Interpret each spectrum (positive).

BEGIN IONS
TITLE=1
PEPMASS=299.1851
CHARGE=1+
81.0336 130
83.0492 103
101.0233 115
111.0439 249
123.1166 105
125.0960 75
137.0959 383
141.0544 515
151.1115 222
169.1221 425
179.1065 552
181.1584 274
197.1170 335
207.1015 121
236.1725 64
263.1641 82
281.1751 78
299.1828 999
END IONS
Unassigned. Retention time: 9.0 min.

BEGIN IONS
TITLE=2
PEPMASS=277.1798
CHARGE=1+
123.0802 26
159.1163 26
161.0960 119 C11H13O+
179.1064 80 C11H15O2+ (C6H10O lost)
203.1064 26
235.1356 39
235.1691 767 C15H23O2+ (C2H2O lost)
236.1337 30
259.1328 70
277.1790 999 C17H25O3+ precursor
END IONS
The ion is C17H25O3+. Confidence 1.00. Retention time: 9.1 min.

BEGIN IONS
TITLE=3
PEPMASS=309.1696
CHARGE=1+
95.0855 201 C7H11+
121.1010 250 C9H13+
123.0804 170
123.1170 104 C9H15+
151.0393 112 C8H7O3+
153.0909 989 C9H13O2+
163.1480 113 C12H19+
165.0909 217 C10H13O2+
189.0907 147 C12H13O2+
193.0858 126 C11H13O3+
207.1014 739 C12H15O3+
209.1535 434 C13H21O2+
235.0964 660 C13H15O4+ (C4H10O lost)
253.1059 999 C13H17O5+ (C4H8 lost)
263.1640 221 C16H23O3+ (CH2O2 lost)
273.1487 254 C17H21O3+ (2 H2O lost)
291.1588 375 C17H23O4+ (H2O lost)
309.1686 764 C17H25O5+ precursor
END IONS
The ion is C17H25O5+. Confidence 0.99. Retention time: 8.8 min.

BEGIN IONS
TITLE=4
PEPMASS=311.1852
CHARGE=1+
101.0232 57 C4H5O3+
137.0596 42 C8H9O2+
137.0959 122 C9H13O+
163.1116 72 C11H15O+
173.0960 46
191.1064 364 C12H15O2+
193.1221 84 C12H17O2+
201.0907 41
209.1170 190 C12H17O3+
219.1014 481
237.1119 616 C13H17O4+ (C4H10O lost)
247.1690 88 C16H23O2+ (CH2O2 + H2O lost)
249.1845 38
255.1225 299 C13H19O5+ (C4H8 lost)
265.1795 999 C16H25O3+ (CH2O2 lost)
275.1640 74 C17H23O3+ (2 H2O lost)
293.1744 124 C17H25O4+ (H2O lost)
311.1853 110 C17H27O5+ precursor
END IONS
The ion is C17H27O5+. Confidence 0.99. Retention time: 8.9 min.

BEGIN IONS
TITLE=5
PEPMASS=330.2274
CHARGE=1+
83.0856 128 C6H11+
101.0232 150 C4H5O3+
107.0855 114 C8H11+
123.0805 172
125.0960 139 C8H13O+
137.0960 254 C9H13O+
165.0546 186 C9H9O3+
177.1272 115 C12H17O+
179.1064 227 C11H15O2+
183.0650 191
193.1224 394
221.1171 507
225.1125 144
239.1277 913
249.1844 131 C16H25O2+ (CH7NO3 lost)
267.1953 999 C16H27O3+ (CH5NO2 lost)
277.1805 109 C17H25O3+ (2 H2O + NH3 lost)
295.1901 950 C17H27O4+ (H2O + NH3 lost)
END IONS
Likely formula C17H28O5 ([M+NH4]+, ion C17H32NO5+). Confidence 0.94. Retention time: 8.8 min.

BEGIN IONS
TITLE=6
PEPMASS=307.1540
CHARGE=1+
177.0907 20 C11H13O2+
189.0919 27
191.0702 21 C11H11O3+
201.1264 22 C14H17O+
205.0860 70 C12H13O3+
207.1016 20 C12H15O3+
229.1222 246 C15H17O2+ (C2H6O3 lost)
233.0807 98 C13H13O4+ (C4H10O lost)
243.1379 64 C16H19O2+ (CH2O2 + H2O lost)
247.1324 35 C15H19O3+ (C2H4O2 lost)
251.0896 57
261.1484 142 C16H21O3+ (CH2O2 lost)
263.1635 31 C16H23O3+ (CO2 lost)
265.1434 28 C15H21O4+ (C2H2O lost)
271.1317 20 C17H19O3+ (2 H2O lost)
275.1644 20
289.1437 165 C17H21O4+ (H2O lost)
307.1541 999 C17H23O5+ precursor
END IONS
Likely formula C17H22O5 ([M+H]+, ion C17H23O5+). Confidence 0.77. Retention time: 8.9 min.

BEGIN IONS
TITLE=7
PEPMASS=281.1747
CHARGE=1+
101.0232 258 C4H5O3+
111.0806 55 C7H11O+
119.0855 46 C9H11+
123.0804 90
125.0960 125 C8H13O+
133.1008 45 C10H13+
137.0959 249 C9H13O+
151.1115 45 C10H15O+
161.0960 67 C11H13O+
165.0912 62 C10H13O2+
179.1065 614 C11H15O2+
181.1585 413 C12H21O+
207.1013 999 C12H15O3+ (C4H10O lost)
221.1535 237 C14H21O2+ (C2H4O2 lost)
225.1116 103 C12H17O4+ (C4H8 lost)
235.1689 245 C15H23O2+ (CH2O2 lost)
263.1639 804 C16H23O3+ (H2O lost)
281.1739 238 C16H25O4+ precursor
END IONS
The ion is C16H25O4+. Confidence 1.00. Retention time: 8.9 min.

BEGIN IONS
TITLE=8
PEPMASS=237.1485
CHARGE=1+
101.0233 286 C4H5O3+
109.1009 53 C8H13+
119.0853 79 C9H11+
123.0803 73
137.0959 456 C9H13O+
156.0435 126
163.0754 84 C10H11O2+ (C4H10O lost)
163.1479 65 C12H19+ (C2H2O3 lost)
165.0909 297 C10H13O2+ (C4H8O lost)
167.1428 67 C11H19O+ (C3H2O2 lost)
173.0960 120 C12H13O+ (C2H8O2 lost)
177.0908 95 C11H13O2+ (C3H8O lost)
191.1064 350 C12H15O2+ (C2H6O lost)
191.1427 109 C13H19O+ (CH2O2 lost)
205.1221 112 C13H17O2+ (CH4O lost)
219.1016 426
219.1356 99
237.1483 999 C14H21O3+ precursor
END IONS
The ion is C14H21O3+. Confidence 1.00. Retention time: 8.9 min.

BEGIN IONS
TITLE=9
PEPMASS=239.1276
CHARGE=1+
83.0856 368 C6H11+
85.0284 293 C4H5O2+
121.1010 215 C9H13+
123.0803 540
133.1010 513 C10H13+
137.0596 351 C8H9O2+
147.1169 190 C11H15+ (C2H4O4 lost)
153.0545 887 C8H9O3+ (C5H10O lost)
165.0546 867 C9H9O3+ (C4H10O lost)
174.9911 194
175.1116 235 C12H15O+ (CH2O2 + H2O lost)
177.1274 300 C12H17O+ (CH2O3 lost)
183.0651 370 C9H11O4+ (C4H8 lost)
193.0021 172
193.1221 448 C12H17O2+ (CH2O2 lost)
203.1064 167 C13H15O2+ (2 H2O lost)
221.1171 999 C13H17O3+ (H2O lost)
239.1276 554 C13H19O4+ precursor
END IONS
The ion is C13H19O4+. Confidence 0.99. May be an in-source fragment of scan 5. Retention time: 8.8 min.

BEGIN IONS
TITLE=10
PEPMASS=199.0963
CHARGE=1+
97.0284 50 C5H5O2+
106.9919 68
125.0027 153
125.0232 678 C6H5O3+ (C4H10O lost)
125.0959 173 C8H13O+ (C2H2O3 lost)
143.0337 147 C6H7O4+ (C4H8 lost)
148.0182 37
153.0909 273 C9H13O2+ (CH2O2 lost)
158.0027 115
158.1538 130
176.0133 70
181.0857 999 C10H13O3+ (H2O lost)
199.0961 300 C10H15O4+ precursor
END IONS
The ion is C10H15O4+. Confidence 1.00. Retention time: 8.9 min.

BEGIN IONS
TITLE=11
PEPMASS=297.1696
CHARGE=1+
107.0854 162 C8H11+
109.1011 360 C8H13+
111.0804 170 C7H11O+
113.0596 351 C6H9O2+
121.1011 159 C9H13+
123.0803 999
125.0959 442 C8H13O+
153.0908 170 C9H13O2+
163.1116 523 C11H15O+
177.0909 192 C11H13O2+
181.1224 199 C11H17O2+
195.1013 237 C11H15O3+
203.1428 223 C14H19O+ (C2H6O4 lost)
221.1534 376 C14H21O2+ (C2H4O3 lost)
235.1689 177 C15H23O2+ (CH2O3 lost)
239.1639 575 C14H23O3+ (C2H2O2 lost)
261.1484 381 C16H21O3+ (2 H2O lost)
279.1593 712 C16H23O4+ (H2O lost)
END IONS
The ion is C16H25O5+. Confidence 0.97. Retention time: 9.1 min.

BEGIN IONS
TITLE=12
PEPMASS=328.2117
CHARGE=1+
137.0959 39
191.1064 125
193.1220 39
219.1014 185
237.1120 247
247.1689 34
255.1225 77 C13H19O5+ (C4H11N lost)
265.1796 999 C16H25O3+ (CH5NO2 lost)
275.1646 33
293.1744 116 C17H25O4+ (H2O + NH3 lost)
311.1849 207 C17H27O5+ (NH3 lost)
END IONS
Likely formula C17H26O5 ([M+NH4]+, ion C17H30NO5+). Confidence 0.95. Retention time: 8.9 min.

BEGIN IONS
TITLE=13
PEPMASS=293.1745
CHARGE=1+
121.1010 71 C9H13+
123.0802 177
133.1014 71 C10H13+
149.0959 141 C10H13O+
163.1116 105 C11H15O+
177.0911 83 C11H13O2+
191.1065 121 C12H15O2+
201.1637 74
209.1169 72 C12H17O3+ (C5H8O lost)
219.1018 157 C13H15O3+ (C4H10O lost)
219.1743 88 C15H23O+ (C2H2O3 lost)
229.1586 146 C16H21O+ (CH2O2 + H2O lost)
233.1533 152 C15H21O2+ (C2H4O2 lost)
237.1119 204 C13H17O4+ (C4H8 lost)
247.1692 358 C16H23O2+ (CH2O2 lost)
265.1794 84 C16H25O3+ (CO lost)
275.1638 391 C17H23O3+ (H2O lost)
293.1732 999 C17H25O4+ precursor
END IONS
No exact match. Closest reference: Terrecyclic Acid, C=C1C(=O)CC2C3CCC(C(=O)O)C12CC3(C)C ([M+H]+ 249.1485), shifted by +44.0262 (+C2H4O). Likely C17H24O4, observed as [M+H]+. The formula is firmer than the structure. Retention time: 9.1 min.

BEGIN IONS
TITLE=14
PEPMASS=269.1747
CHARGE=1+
95.0854 25
107.0853 27 C8H11+
109.1013 20
111.0440 29 C6H7O2+
121.1010 25 C9H13+
139.0393 25 C7H7O3+
149.0959 58 C10H13O+
151.1116 56 C10H15O+
153.0909 24
157.0495 492 C7H9O4+
167.1068 55 C10H15O2+
177.0911 54
191.1420 19
195.1021 81 C11H15O3+ (C4H10O lost)
213.1120 621 C11H17O4+ (C4H8 lost)
251.1641 285 C15H23O3+ (H2O lost)
269.1750 999 C15H25O4+ precursor
END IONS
Likely formula C15H24O4 ([M+H]+, ion C15H25O4+). Confidence 0.92. Retention time: 9.1 min.

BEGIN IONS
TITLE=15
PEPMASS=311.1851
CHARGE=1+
107.0854 190 C8H11+
149.0959 640 C10H13O+
159.1166 137 C12H15+
161.1323 116 C12H17+
187.1478 138 C14H19+
191.1064 227 C12H15O2+
199.1478 123
201.1634 460
215.1428 196 C15H19O+ (C2H8O4 lost)
219.1014 181
229.1585 909 C16H21O+ (CH6O4 lost)
233.1167 121 C14H17O3+ (C3H10O2 lost)
247.1690 510 C16H23O2+ (CH2O2 + H2O lost)
257.1533 372 C17H21O2+ (3 H2O lost)
265.1794 165
275.1638 999 C17H23O3+ (2 H2O lost)
293.1743 270 C17H25O4+ (H2O lost)
311.1849 115 C17H27O5+ precursor
END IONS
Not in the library, but it fragments like 5,8-Dihydroxy-3,5,8-trimethyl-4a,5,6,7,7a,8,9,9a-octahydroazuleno[6,5-b]furan-2(4H)-one (CC1=C2CC3C(CCC3(C)O)C(C)(O)CC2OC1=O) offset by +44.0262 = +C2H4O. Ion C17H27O5+, neutral C17H26O5. The formula is firmer than the structure. Retention time: 9.0 min.

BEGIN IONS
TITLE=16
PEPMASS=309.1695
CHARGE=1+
121.1010 123 C9H13+
123.0803 183
149.0961 99 C10H13O+
161.0957 117 C11H13O+
163.1114 78 C11H15O+
165.0909 999 C10H13O2+
179.1066 87 C11H15O2+
189.0907 174 C12H13O2+
191.1065 101 C12H15O2+
207.1014 612 C12H15O3+
225.1123 227 C12H17O4+ (C5H8O lost)
235.0963 473 C13H15O4+ (C4H10O lost)
245.1543 82 C16H21O2+ (CH2O2 + H2O lost)
253.1067 188 C13H17O5+ (C4H8 lost)
263.1640 329 C16H23O3+ (CH2O2 lost)
273.1479 115 C17H21O3+ (2 H2O lost)
291.1590 686 C17H23O4+ (H2O lost)
309.1688 735 C17H25O5+ precursor
END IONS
The ion is C17H25O5+. Confidence 0.99. Retention time: 8.9 min.

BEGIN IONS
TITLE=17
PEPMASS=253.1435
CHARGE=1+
95.0853 167 C7H11+
107.0854 187 C8H11+
109.0646 138 C7H9O+
121.1011 170 C9H13+
123.0803 178
137.0960 149 C9H13O+
163.0751 186 C10H11O2+ (C4H10O2 lost)
167.1066 331 C10H15O2+ (C4H6O2 lost)
175.1481 161 C13H19+ (CH2O4 lost)
179.1428 690 C12H19O+ (C2H2O3 lost)
193.0859 275 C11H13O3+ (C3H8O lost)
207.1015 567 C12H15O3+ (C2H6O lost)
207.1373 177 C13H19O2+ (CH2O2 lost)
217.1586 302
235.0967 254
235.1328 310 C14H19O3+ (H2O lost)
235.1685 258
253.1441 999 C14H21O4+ precursor
END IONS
The ion is C14H21O4+. Confidence 0.99. Retention time: 8.8 min.

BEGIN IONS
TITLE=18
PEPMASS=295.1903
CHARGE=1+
119.0854 59 C9H11+
133.1010 112 C10H13+
137.0595 276 C8H9O2+
147.1166 34 C11H15+
151.1115 50 C10H15O+
155.0701 32 C8H11O3+
161.0959 90 C11H13O+
175.1116 92 C12H15O+
179.1064 167 C11H15O2+
193.1221 113 C12H17O2+
203.1063 73
211.1326 31 C12H19O3+ (C5H8O lost)
221.1170 472 C13H17O3+ (C4H10O lost)
235.1687 31 C15H23O2+ (C2H4O2 lost)
239.1275 383 C13H19O4+ (C4H8 lost)
249.1848 50 C16H25O2+ (CH2O2 lost)
277.1795 620 C17H25O3+ (H2O lost)
295.1901 999 C17H27O4+ precursor
END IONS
The ion is C17H27O4+. Confidence 0.99. Retention time: 9.2 min.

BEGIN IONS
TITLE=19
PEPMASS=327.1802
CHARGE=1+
95.0855 88 C7H11+
97.0648 156 C6H9O+
109.0284 136 C6H5O2+
111.0807 86 C7H11O+
123.0438 114 C7H7O2+
123.0801 94
141.0546 245 C7H9O3+
151.0391 273 C8H7O3+
169.0495 559 C8H9O4+
179.1068 115 C11H15O2+
197.1172 333 C11H17O3+
207.1015 999 C12H15O3+
225.1123 129 C12H17O4+
235.0965 369
253.1068 518 C13H17O5+ (C4H10O lost)
263.1640 83 C16H23O3+ (CH2O2 + H2O lost)
282.1783 152
309.1703 81 C17H25O5+ (H2O lost)
END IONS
Likely formula C17H26O6 ([M+H]+, ion C17H27O6+). Confidence 0.83. Retention time: 8.9 min.

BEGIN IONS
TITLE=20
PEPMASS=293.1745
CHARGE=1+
97.0647 305 C6H9O+
147.0803 110 C10H11O+
163.1117 78 C11H15O+
175.0751 120 C11H11O2+
177.0551 89 C10H9O3+
177.0909 573 C11H13O2+
191.1063 129 C12H15O2+
217.1224 98 C14H17O2+ (C3H8O2 lost)
219.1015 353 C13H15O3+ (C4H10O lost)
221.1173 102 C13H17O3+ (C4H8O lost)
231.1741 127 C16H23O+ (CH2O3 lost)
233.1533 102 C15H21O2+ (C2H4O2 lost)
235.1328 143 C14H19O3+ (C3H6O lost)
237.1120 999 C13H17O4+ (C4H8 lost)
247.1693 74 C16H23O2+ (CH2O2 lost)
265.1797 67 C16H25O3+ (CO lost)
275.1638 289 C17H23O3+ (H2O lost)
293.1740 415 C17H25O4+ precursor
END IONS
The ion is C17H25O4+. Confidence 1.00. Retention time: 9.0 min.

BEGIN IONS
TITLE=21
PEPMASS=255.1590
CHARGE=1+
125.0231 193 C6H5O3+
125.0959 39
143.0337 118 C6H7O4+
153.0908 100 C9H13O2+
167.1428 59 C11H19O+ (C3H4O3 lost)
181.0856 700 C10H13O3+ (C4H10O lost)
199.0961 999 C10H15O4+ (C4H8 lost)
209.1533 49 C13H21O2+ (CH2O2 lost)
237.1482 103 C14H21O3+ (H2O lost)
255.1588 282 C14H23O4+ precursor
END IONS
Likely formula C14H22O4 ([M+H]+, ion C14H23O4+). Confidence 0.97. Retention time: 9.0 min.
Structure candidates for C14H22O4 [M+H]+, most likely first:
6% dibutyl hex-3-ynedioate, CCCCOC(=O)CC#CCC(=O)OCCCC
5% dibutyl 2,3-dimethylidenebutanedioate, C=C(C(=C)C(=O)OCCCC)C(=O)OCCCC
89% other

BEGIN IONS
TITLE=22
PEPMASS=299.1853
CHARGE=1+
179.1065 287 C11H15O2+
207.1014 850
225.1120 529 C12H17O4+ (C4H10O lost)
235.1691 134 C15H23O2+ (CH2O2 + H2O lost)
263.1640 859 C16H23O3+ (2 H2O lost)
281.1746 999 C16H25O4+ (H2O lost)
END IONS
Likely formula C16H26O5 ([M+H]+, ion C16H27O5+). Confidence 0.78. Retention time: 8.8 min.

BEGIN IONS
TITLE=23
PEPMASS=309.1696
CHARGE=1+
161.0959 27
189.0907 27
191.1063 27
207.1013 61 C12H15O3+
217.1584 24
225.1118 37 C12H17O4+ (C5H8O lost)
231.1376 35 C15H19O2+ (C2H6O3 lost)
235.0962 34 C13H15O4+ (C4H10O lost)
245.1533 85 C16H21O2+ (CH2O2 + H2O lost)
249.1118 101 C14H17O4+ (C3H8O lost)
281.1744 28
291.1587 757 C17H23O4+ (H2O lost)
309.1691 999 C17H25O5+ precursor
END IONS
Likely formula C17H24O5 ([M+H]+, ion C17H25O5+). Confidence 0.98. Retention time: 9.1 min.

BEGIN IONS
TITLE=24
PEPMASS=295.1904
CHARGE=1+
123.0804 325
133.1009 320 C10H13+
135.0805 289 C9H11O+
149.0959 383 C10H13O+
165.0912 262 C10H13O2+
175.1117 344 C12H15O+
179.1066 422 C11H15O2+
193.0856 461 C11H13O3+
193.1222 726 C12H17O2+
221.1171 556 C13H17O3+ (C4H10O lost)
231.1744 402 C16H23O+ (CH2O2 + H2O lost)
239.1280 329 C13H19O4+ (C4H8 lost)
249.1849 504 C16H25O2+ (CH2O2 lost)
259.1693 270 C17H23O2+ (2 H2O lost)
267.1958 344 C16H27O3+ (CO lost)
277.1439 296
277.1796 999 C17H25O3+ (H2O lost)
295.1892 544 C17H27O4+ precursor
END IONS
The ion is C17H27O4+. Confidence 1.00. Retention time: 8.9 min.

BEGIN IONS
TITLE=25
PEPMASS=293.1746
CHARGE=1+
107.0854 191 C8H11+
121.1011 65 C9H13+
131.0856 69 C10H11+
145.1009 104 C11H13+
149.0961 355 C10H13O+
163.1116 308 C11H15O+
165.0908 69 C10H13O2+
173.0957 89 C12H13O+
181.0495 277 C9H9O4+
191.1065 525 C12H15O2+
193.1222 75 C12H17O2+
209.1171 999 C12H17O3+ (C5H8O lost)
219.1013 143 C13H15O3+ (C4H10O lost)
219.1736 84 C15H23O+ (C2H2O3 lost)
237.1124 101 C13H17O4+ (C4H8 lost)
247.1690 308 C16H23O2+ (CH2O2 lost)
275.1639 489 C17H23O3+ (H2O lost)
293.1738 681 C17H25O4+ precursor
END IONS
The ion is C17H25O4+. Confidence 1.00. Retention time: 9.2 min.

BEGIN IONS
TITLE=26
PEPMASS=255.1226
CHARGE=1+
111.0439 84 C6H7O2+
153.0544 141 C8H9O3+
181.0492 55 C9H9O4+ (C4H10O lost)
181.1220 55 C11H17O2+ (C2H2O3 lost)
191.1063 76 C12H15O2+ (CH2O2 + H2O lost)
209.1169 999 C12H17O3+ (CH2O2 lost)
237.1119 343 C13H17O4+ (H2O lost)
END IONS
The ion is C13H19O5+. Confidence 1.00. Retention time: 9.2 min.

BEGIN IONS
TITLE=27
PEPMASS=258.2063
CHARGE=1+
81.0700 78 C6H9+
83.0856 58 C6H11+
95.0854 71 C7H11+
97.1011 46 C7H13+
107.0854 58 C8H11+
121.1010 58 C9H13+
163.1480 192 C12H19+ (C2H9NO3 lost)
173.1323 72 C13H17+ (CH11NO3 lost)
180.1744 208 C12H22N+ (C2H6O3 lost)
181.1585 94 C12H21O+ (C2H7NO2 lost)
198.1850 38
208.1693 55 C13H22NO+ (CH6O2 lost)
223.1692 48 C14H23O2+ (H2O + NH3 lost)
226.1801 999 C13H24NO2+ (CH4O lost)
258.2061 31 C14H28NO3+ precursor
END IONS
The ion is C14H28NO3+. Likely class: Fatty Acyls. Confidence 1.00. Retention time: 9.1 min.

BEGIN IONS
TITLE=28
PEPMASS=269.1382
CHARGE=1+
81.0699 101 C6H9+
83.0855 85 C6H11+
95.0855 83 C7H11+
97.0648 128 C6H9O+
109.0648 113 C7H9O+
121.0646 281 C8H9O+
123.0803 105
127.0752 898 C7H11O2+
139.0751 109 C8H11O2+
149.0597 368 C9H9O2+
167.0701 810 C9H11O3+
177.0546 132
185.0806 232 C9H13O4+ (C5H8O lost)
205.1218 90 C13H17O2+ (CH2O2 + H2O lost)
223.1686 102
233.1170 91 C14H17O3+ (2 H2O lost)
251.1276 999 C14H19O4+ (H2O lost)
269.1378 309 C14H21O5+ precursor
END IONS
The ion is C14H21O5+. Confidence 1.00. Retention time: 8.9 min.

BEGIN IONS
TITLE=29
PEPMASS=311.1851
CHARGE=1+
99.0804 81 C6H11O+
123.0803 73
149.0957 54 C10H13O+
173.0960 114
191.1065 126 C12H15O2+
195.1378 54 C12H19O2+
201.0908 160
209.1172 172 C12H17O3+
219.1015 115
233.1533 71 C15H21O2+ (C2H6O3 lost)
237.1122 179 C13H17O4+ (C4H10O lost)
247.1690 192 C16H23O2+ (CH2O2 + H2O lost)
249.1844 60 C16H25O2+ (CH2O3 lost)
255.1233 63 C13H19O5+ (C4H8 lost)
265.1796 215 C16H25O3+ (CH2O2 lost)
275.1640 999 C17H23O3+ (2 H2O lost)
293.1745 351 C17H25O4+ (H2O lost)
311.1849 296 C17H27O5+ precursor
END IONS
The ion is C17H27O5+. Confidence 0.99. Retention time: 8.8 min.

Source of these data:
Mass spectrometer: Q Exactive
Run details: run type: blank
Data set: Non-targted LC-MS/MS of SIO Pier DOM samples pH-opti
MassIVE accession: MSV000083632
